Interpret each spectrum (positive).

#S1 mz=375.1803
375.1794 [999] "precursor"; 297.1492 [226] "C19H21O3+ (C2H6O3 lost)"; 357.1697 [189] "C21H25O5+ (H2O lost)"; 269.1543 [172] "C18H21O2+ (C3H6O4 lost)";
315.1599 [170] "C19H23O4+ (C2H4O2 lost)"; 343.1549 [158] "C20H23O5+ (CH4O lost)"; 329.1751 [156] "C20H25O4+ (CH2O2 lost)"; 283.1335 [146] "C18H19O3+ (C3H8O3 lost)";
255.1384 [132] "C17H19O2+ (C4H8O4 lost)"; 325.1447 [125] "C20H21O4+ (CH6O2 lost)"; 283.1697 [122] "C19H23O2+ (C2H4O4 lost)"; 357.2076 [120];
311.1648 [119] "C20H23O3+ (CH2O2 + H2O lost)"; 227.1075 [118] "C15H15O2+ (C6H12O4 lost)"; 157.1018 [112] "C12H13+"; 209.1338 [112] "C16H17+ (C5H10O6 lost)";
159.1170 [108] "C12H15+"; 119.0858 [108] "C9H11+"; 331.1891 [107]; 107.0857 [107] "C8H11+";
227.1443 [100] "C16H19O+ (C5H8O5 lost)"; 173.0968 [100]; 135.0805 [100] "C9H11O+"; 251.1436 [99] "C18H19O+ (C3H8O5 lost)";
171.1173 [98] "C13H15+"; 145.1015 [97] "C11H13+"; 183.1171 [95] "C14H15+ (C7H12O6 lost)"; 195.1172 [95] "C15H15+ (C6H12O6 lost)";
143.0858 [94] "C11H11+"; 159.0808 [93] "C11H11O+"; 197.1327 [93] "C15H17+ (C6H10O6 lost)"; 297.1853 [87] "C20H25O2+ (CH2O4 lost)";
185.1325 [86] "C14H17+ (C7H10O6 lost)"; 177.0916 [86] "C11H13O2+ (C10H14O4 lost)"; 93.0701 [85] "C7H9+"; 147.0808 [83] "C10H11O+"
-> The ion is C21H27O6+. Confidence 1.00. It comes off at 514 s.

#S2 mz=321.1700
321.1696 [999] "precursor"; 107.0857 [915] "C8H11+"; 243.1381 [408] "C16H19O2+ (C2H6O3 lost)"; 303.1594 [371] "C18H23O4+ (H2O lost)";
261.1487 [357] "C16H21O3+ (C2H4O2 lost)"; 229.1227 [293] "C15H17O2+ (C3H8O3 lost)"; 271.1333 [289] "C17H19O3+ (CH6O2 lost)"; 289.1437 [286] "C17H21O4+ (CH4O lost)";
145.1013 [282] "C11H13+ (C7H12O5 lost)"; 159.1170 [261] "C12H15+ (C6H10O5 lost)"; 133.1013 [254] "C10H13+ (C8H12O5 lost)"; 201.1276 [248] "C14H17O+ (C4H8O4 lost)";
275.1646 [245] "C17H23O3+ (CH2O2 lost)"; 201.0911 [240] "C13H13O2+ (C5H12O3 lost)"; 157.1015 [239] "C12H13+ (C6H12O5 lost)"; 285.1487 [235] "C18H21O3+ (2 H2O lost)";
261.1128 [234] "C15H17O4+ (C3H8O lost)"; 187.1118 [234] "C13H15O+ (C5H10O4 lost)"; 173.1328 [233] "C13H17+ (C5H8O5 lost)"; 173.0961 [231];
119.0859 [226] "C9H11+"; 257.1539 [222] "C17H21O2+ (CH2O2 + H2O lost)"; 215.1437 [207] "C15H19O+ (C3H6O4 lost)"; 215.1072 [204] "C14H15O2+ (C4H10O3 lost)";
303.1959 [202]; 229.0862 [201]; 243.1019 [200] "C15H15O3+ (C3H10O2 lost)"; 219.1380 [191] "C14H19O2+ (C4H6O3 lost)";
183.1173 [189] "C14H15+ (C4H10O5 lost)"; 289.1088 [185]; 109.0649 [177] "C7H9O+"; 105.0702 [175] "C8H9+";
121.1011 [170] "C9H13+"; 197.1323 [168] "C15H17+ (C3H8O5 lost)"; 159.0810 [166] "C11H11O+ (C7H14O4 lost)"; 191.1070 [165] "C12H15O2+ (C6H10O3 lost)"
-> The ion is C18H25O5+. Confidence 1.00. It comes off at 515 s.

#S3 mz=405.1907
405.1896 [999] "precursor"; 327.1594 [153] "C20H23O4+ (C2H6O3 lost)"; 373.1659 [147] "C21H25O6+ (CH4O lost)"; 313.1442 [125] "C19H21O4+ (C3H8O3 lost)";
281.1537 [123] "C19H21O2+ (C3H8O5 lost)"; 262.2536 [120]; 107.0858 [119] "C8H11+"; 225.1283 [115] "C16H17O+ (C6H12O6 lost)";
299.1638 [111] "C19H23O3+ (C3H6O4 lost)"; 105.0702 [106] "C8H9+"; 253.1221 [104] "C17H17O2+ (C5H12O5 lost)"; 387.1754 [102];
267.1382 [101] "C18H19O2+ (C4H10O5 lost)"; 345.1701 [100] "C20H25O5+ (C2H4O2 lost)"; 197.1325 [99] "C15H17+"; 355.1561 [97];
355.1893 [97]; 159.1171 [96] "C12H15+"; 109.0649 [94] "C7H9O+"; 199.1118 [90] "C14H15O+";
203.1064 [90] "C13H15O2+"; 177.0909 [88] "C11H13O2+"; 157.1013 [87] "C12H13+"; 295.1336 [86] "C19H19O3+ (C3H10O4 lost)";
119.0856 [85] "C9H11+"; 95.0857 [85] "C7H11+"; 239.1070 [84] "C16H15O2+ (C6H14O5 lost)"; 387.2186 [84];
93.0701 [81] "C7H9+"; 243.1386 [79] "C16H19O2+ (C6H10O5 lost)"; 215.1067 [79] "C14H15O2+ (C8H14O5 lost)"; 135.0806 [79] "C9H11O+";
225.0915 [79] "C15H13O2+ (C7H16O5 lost)"; 95.0493 [78] "C6H7O+"; 341.1761 [78] "C21H25O4+ (CH2O2 + H2O lost)"; 145.1016 [77] "C11H13+"
-> The ion is C22H29O7+. Confidence 1.00. It comes off at 517 s.

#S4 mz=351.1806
351.1790 [999] "precursor"; 273.1491 [639] "C17H21O3+ (C2H6O3 lost)"; 333.1703 [596] "C19H25O5+ (H2O lost)"; 231.1384 [521] "C15H19O2+ (C4H8O4 lost)";
259.1334 [518] "C16H19O3+ (C3H8O3 lost)"; 301.1443 [485] "C18H21O4+ (CH6O2 lost)"; 241.1228 [470] "C16H17O2+ (C3H10O4 lost)"; 319.1541 [454] "C18H23O5+ (CH4O lost)";
213.1278 [451] "C15H17O+ (C4H10O5 lost)"; 287.1647 [437] "C18H23O3+ (CH2O2 + H2O lost)"; 159.1172 [425] "C12H15+ (C7H12O6 lost)"; 245.1536 [399] "C16H21O2+ (C3H6O4 lost)";
255.1387 [392] "C17H19O2+ (C2H8O4 lost)"; 133.1012 [379] "C10H13+"; 157.1018 [366] "C12H13+ (C7H14O6 lost)"; 171.1174 [366] "C13H15+ (C6H12O6 lost)";
291.1595 [365] "C17H23O4+ (C2H4O2 lost)"; 305.1753 [359] "C18H25O4+ (CH2O2 lost)"; 173.0963 [359]; 185.1328 [358] "C14H17+ (C5H10O6 lost)";
245.1176 [354] "C15H17O3+ (C4H10O3 lost)"; 227.1428 [348] "C16H19O+ (C3H8O5 lost)"; 119.0855 [345] "C9H11+"; 199.1119 [335] "C14H15O+ (C5H12O5 lost)";
269.1537 [334] "C18H21O2+ (CH6O4 lost)"; 231.1022 [331] "C14H15O3+ (C5H12O3 lost)"; 161.0961 [310] "C11H13O+ (C8H14O5 lost)"; 185.0966 [298] "C13H13O+ (C6H14O5 lost)";
217.1232 [297] "C14H17O2+ (C5H10O4 lost)"; 143.0856 [290] "C11H11+"; 315.1594 [289] "C19H23O4+ (2 H2O lost)"; 109.1014 [288] "C8H13+";
203.1062 [286] "C13H15O2+ (C6H12O4 lost)"; 145.1016 [282] "C11H13+"; 173.1323 [279] "C13H17+ (C6H10O6 lost)"; 189.0910 [271] "C12H13O2+ (C7H14O4 lost)"
-> Ion C19H27O6+, likely [M+H]+ of C19H26O6; structure open. Confidence 0.86. It comes off at 516 s.

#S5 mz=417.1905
417.1891 [999] "precursor"; 385.1661 [111] "C22H25O6+ (CH4O lost)"; 105.0701 [82] "C8H9+"; 93.0700 [81] "C7H9+";
399.1789 [80]; 399.2178 [79]; 133.1015 [74] "C10H13+"; 339.1599 [72] "C21H23O4+ (C2H6O3 lost)";
81.0701 [70] "C6H9+"; 145.1015 [69] "C11H13+"; 107.0857 [68] "C8H11+"; 119.0857 [68] "C9H11+";
95.0857 [61] "C7H11+"; 297.1494 [59] "C19H21O3+ (C4H8O4 lost)"; 265.1225 [58] "C18H17O2+ (C5H12O5 lost)"; 241.1224 [58] "C16H17O2+ (C7H12O5 lost)";
121.1013 [57] "C9H13+"; 109.0649 [56] "C7H9O+"; 307.1696 [56] "C21H23O2+ (C2H6O5 lost)"; 149.0962 [55] "C10H13O+";
173.0961 [54]; 169.1012 [53] "C13H13+"; 201.1281 [53] "C14H17O+"; 293.1532 [53] "C20H21O2+ (C3H8O5 lost)";
177.0913 [53] "C11H13O2+"; 279.1372 [53]; 213.1281 [52] "C15H17O+"; 225.1280 [52] "C16H17O+ (C7H12O6 lost)";
159.0805 [52] "C11H11O+"; 209.1325 [52] "C16H17+"; 371.1855 [52] "C22H27O5+ (CH2O2 lost)"; 211.1124 [52] "C15H15O+";
227.1075 [52] "C15H15O2+ (C8H14O5 lost)"; 297.1846 [50] "C20H25O2+ (C3H4O5 lost)"; 163.0761 [50] "C10H11O2+"; 307.1331 [50] "C20H19O3+ (C3H10O4 lost)"
-> The ion is C23H29O7+. Confidence 0.92. It comes off at 514 s.

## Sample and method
Source given for the study: environmental samples
Acquired on: Q Exactive
Method: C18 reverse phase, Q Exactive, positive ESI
Extract: solid phase extraction (PPL), methanol
Material: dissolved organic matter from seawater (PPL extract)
Data set: Lab ETNP 2017 and 2018
Repository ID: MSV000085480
